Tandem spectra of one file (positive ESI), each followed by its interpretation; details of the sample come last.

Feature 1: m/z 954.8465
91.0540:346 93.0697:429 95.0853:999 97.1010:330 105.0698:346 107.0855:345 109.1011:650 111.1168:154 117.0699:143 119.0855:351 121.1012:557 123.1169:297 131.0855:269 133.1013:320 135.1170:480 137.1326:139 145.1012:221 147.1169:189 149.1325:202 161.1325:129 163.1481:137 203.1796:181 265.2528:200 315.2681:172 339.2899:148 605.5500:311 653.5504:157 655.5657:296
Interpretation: Level 3: TG 58:5 | C61H108O6 | [M+NH4]+. It comes off at 4314 s.
Peaks:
91.0540 C7H7+
93.0697 C7H9+
95.0853 C7H11+
97.1010 C7H13+
105.0698 C8H9+
107.0855 C8H11+
109.1011 C8H13+
111.1168 C8H15+
117.0699 C9H9+
119.0855 C9H11+
121.1012 C9H13+
123.1169 C9H15+
131.0855 C10H11+
133.1013 C10H13+
135.1170 C10H15+
137.1326 C10H17+
145.1012 C11H13+
147.1169 C11H15+
149.1325 C11H17+
161.1325 C12H17+
163.1481 C12H19+
203.1796 C15H23+
265.2528 C18H33O+
315.2681 C22H35O+
339.2899 C21H39O3+
605.5500 C39H73O4+
653.5504 C43H73O4+
655.5657 C43H75O4+

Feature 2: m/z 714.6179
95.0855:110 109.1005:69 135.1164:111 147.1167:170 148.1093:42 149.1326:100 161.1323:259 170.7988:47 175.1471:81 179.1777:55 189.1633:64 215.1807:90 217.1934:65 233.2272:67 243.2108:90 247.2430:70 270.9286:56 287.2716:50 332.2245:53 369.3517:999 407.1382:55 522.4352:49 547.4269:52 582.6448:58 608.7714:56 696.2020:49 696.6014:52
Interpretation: Fragments are those of a cholesteryl ester. Mass fits CE 22:6, C49H76O2, as [M+NH4]+. It comes off at 4317 s.
Peaks:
95.0855 C7H11+
109.1005 C8H13+
135.1164 C10H15+
147.1167 C11H15+
149.1326 C11H17+
161.1323 C12H17+
175.1471 C13H19+
189.1633 C14H21+
233.2272 C17H29+
243.2108 C18H27+
247.2430 C18H31+
369.3517 C27H45+

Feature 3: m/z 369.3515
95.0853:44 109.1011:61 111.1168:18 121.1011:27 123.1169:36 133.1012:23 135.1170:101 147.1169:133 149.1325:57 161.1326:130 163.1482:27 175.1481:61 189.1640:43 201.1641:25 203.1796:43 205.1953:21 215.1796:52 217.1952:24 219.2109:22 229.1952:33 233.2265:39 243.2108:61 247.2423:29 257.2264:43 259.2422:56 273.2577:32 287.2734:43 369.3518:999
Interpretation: Composition C27H45+; not identified further. Class: Steroids and steroid derivatives. Estimated probability 1.00. It comes off at 4353 s.
Peaks:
95.0853 C7H11+
109.1011 C8H13+
111.1168 C8H15+
121.1011 C9H13+
123.1169 C9H15+
133.1012 C10H13+
135.1170 C10H15+
147.1169 C11H15+
149.1325 C11H17+
161.1326 C12H17+
163.1482 C12H19+
175.1481 C13H19+ loss of C14H26
189.1640 C14H21+ loss of C13H24
201.1641 C15H21+ loss of C12H24
203.1796 C15H23+ loss of C12H22
205.1953 C15H25+ loss of C12H20
215.1796 C16H23+ loss of C11H22
217.1952 C16H25+ loss of C11H20
219.2109 C16H27+ loss of C11H18
229.1952 C17H25+ loss of C10H20
233.2265 C17H29+ loss of C10H16
243.2108 C18H27+ loss of C9H18
247.2423 C18H31+ loss of C9H14
257.2264 C19H29+ loss of C8H16
259.2422 C19H31+ loss of C8H14
273.2577 C20H33+ loss of C7H12
287.2734 C21H35+ loss of C6H10
369.3518 C27H45+ precursor

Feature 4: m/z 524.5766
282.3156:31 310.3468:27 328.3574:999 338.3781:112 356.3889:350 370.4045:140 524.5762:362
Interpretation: Composition C35H74NO+; not identified further. Estimated probability 0.98. It comes off at 4356 s.
Peaks:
328.3574 C21H46NO+ loss of C14H28
338.3781 C23H48N+ loss of C12H26O
356.3889 C23H50NO+ loss of C12H24
370.4045 C24H52NO+ loss of C11H22
524.5762 C35H74NO+ precursor

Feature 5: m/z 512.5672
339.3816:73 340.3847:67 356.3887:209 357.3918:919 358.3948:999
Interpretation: Not annotated. It comes off at 4357 s.

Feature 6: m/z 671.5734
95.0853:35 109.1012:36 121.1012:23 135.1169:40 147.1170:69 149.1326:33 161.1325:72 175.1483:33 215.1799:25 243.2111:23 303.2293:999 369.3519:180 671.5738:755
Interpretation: Tentative: CE 18:2 (C45H76O2, [M+Na]+). It comes off at 4371 s.
Peaks:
121.1012 C9H13+
161.1325 C12H17+
303.2293 C18H32NaO2+
369.3519 C27H45+
671.5738 C45H76NaO2+ precursor

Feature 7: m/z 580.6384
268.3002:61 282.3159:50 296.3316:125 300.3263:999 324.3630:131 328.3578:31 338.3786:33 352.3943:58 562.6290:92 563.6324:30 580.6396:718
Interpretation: C39H82NO+; most likely C39H81NO as [M+H]+. No structure assigned. Class: Organonitrogen compounds. Estimated probability 0.74. It comes off at 4409 s.
Peaks:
268.3002 C18H38N+
282.3159 C19H40N+
296.3316 C20H42N+
300.3263 C19H42NO+
324.3630 C22H46N+
352.3943 C24H50N+
562.6290 C39H80N+ loss of H2O
580.6396 C39H82NO+ precursor

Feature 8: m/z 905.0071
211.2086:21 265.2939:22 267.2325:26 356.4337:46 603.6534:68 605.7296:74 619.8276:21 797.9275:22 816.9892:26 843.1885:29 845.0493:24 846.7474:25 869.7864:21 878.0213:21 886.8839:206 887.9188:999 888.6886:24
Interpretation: No confident match or formula. It comes off at 4499 s.

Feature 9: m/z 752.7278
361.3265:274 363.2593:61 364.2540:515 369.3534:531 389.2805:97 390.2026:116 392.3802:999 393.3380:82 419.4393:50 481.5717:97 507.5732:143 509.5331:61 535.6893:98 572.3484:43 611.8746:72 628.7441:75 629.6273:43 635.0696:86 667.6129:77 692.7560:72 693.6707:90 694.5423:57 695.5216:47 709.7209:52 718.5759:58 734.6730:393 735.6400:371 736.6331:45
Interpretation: Lipid: CE 24:1 (C51H90O2, [M+NH4]+). It comes off at 4559 s.
Peaks:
709.7209 C50H93O+ loss of HNCO

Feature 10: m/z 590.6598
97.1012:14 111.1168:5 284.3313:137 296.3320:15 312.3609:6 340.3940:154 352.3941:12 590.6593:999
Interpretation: Composition C41H84N+; not identified further. Estimated probability 0.94. It comes off at 4578 s.
Peaks:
97.1012 C7H13+
284.3313 C19H42N+
296.3320 C20H42N+
340.3940 C23H50N+
352.3941 C24H50N+
590.6593 C41H84N+ precursor
Candidates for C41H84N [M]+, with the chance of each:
0.20 [(Z)-docos-13-enyl]-heptadecyl-dimethylazanium, CCCCCCCCC=CCCCCCCCCCCCC[N+](C)(C)CCCCCCCCCCCCCCCCC
0.80 none of these

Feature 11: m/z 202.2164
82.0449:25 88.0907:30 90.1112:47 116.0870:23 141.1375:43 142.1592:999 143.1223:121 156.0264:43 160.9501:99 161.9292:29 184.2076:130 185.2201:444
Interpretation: Composition C12H28NO+; not identified further. Estimated probability 0.97. It comes off at 4789 s.
Peaks:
142.1592 C9H20N+ loss of C3H8O

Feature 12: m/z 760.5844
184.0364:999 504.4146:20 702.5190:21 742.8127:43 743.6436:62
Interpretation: Composition C42H83NO8P+; not identified further. Estimated probability 0.97. It comes off at 4844 s.
Peaks:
184.0364 C4H11NO5P+

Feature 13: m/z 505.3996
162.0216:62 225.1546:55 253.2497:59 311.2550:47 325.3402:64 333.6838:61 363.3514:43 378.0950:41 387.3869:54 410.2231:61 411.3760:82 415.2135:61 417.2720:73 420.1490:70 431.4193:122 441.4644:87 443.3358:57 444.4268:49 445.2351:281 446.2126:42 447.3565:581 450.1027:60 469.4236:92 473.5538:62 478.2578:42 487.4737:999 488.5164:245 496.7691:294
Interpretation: Unassigned. It comes off at 4935 s.

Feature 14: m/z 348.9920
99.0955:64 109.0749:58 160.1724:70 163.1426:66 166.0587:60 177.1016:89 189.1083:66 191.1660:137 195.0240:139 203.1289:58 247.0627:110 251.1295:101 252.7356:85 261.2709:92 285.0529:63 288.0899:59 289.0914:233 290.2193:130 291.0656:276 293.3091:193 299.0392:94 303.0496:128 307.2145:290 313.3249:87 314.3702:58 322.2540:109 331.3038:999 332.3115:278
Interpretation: No confident match or formula. It comes off at 4938 s.

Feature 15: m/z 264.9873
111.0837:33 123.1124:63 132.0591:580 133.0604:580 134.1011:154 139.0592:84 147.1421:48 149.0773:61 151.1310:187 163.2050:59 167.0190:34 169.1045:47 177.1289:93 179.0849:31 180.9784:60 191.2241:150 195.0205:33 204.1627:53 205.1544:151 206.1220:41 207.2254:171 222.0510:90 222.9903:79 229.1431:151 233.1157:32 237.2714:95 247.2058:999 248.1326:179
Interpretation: No confident match or formula. It comes off at 5067 s.

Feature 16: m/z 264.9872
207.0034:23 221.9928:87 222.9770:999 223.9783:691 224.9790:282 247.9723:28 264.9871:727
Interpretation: No confident match or formula. It comes off at 5192 s.

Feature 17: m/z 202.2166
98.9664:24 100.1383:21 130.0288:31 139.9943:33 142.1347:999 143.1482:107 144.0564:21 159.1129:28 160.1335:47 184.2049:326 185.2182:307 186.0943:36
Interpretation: Composition C12H28NO+; not identified further. Estimated probability 0.94. It comes off at 5292 s.
Peaks:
184.2049 C12H26N+ loss of H2O

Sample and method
Source: Homo sapiens
Acquired on: LTQ Orbitrap Velos
Sample metadata: material: primary lung fibroblasts; treatment: icMERS-CoV infection; time: 12 h; method: lipidomics LC-MS/MS, positive mode, HSS T3, LTQ Orbitrap Velos
Data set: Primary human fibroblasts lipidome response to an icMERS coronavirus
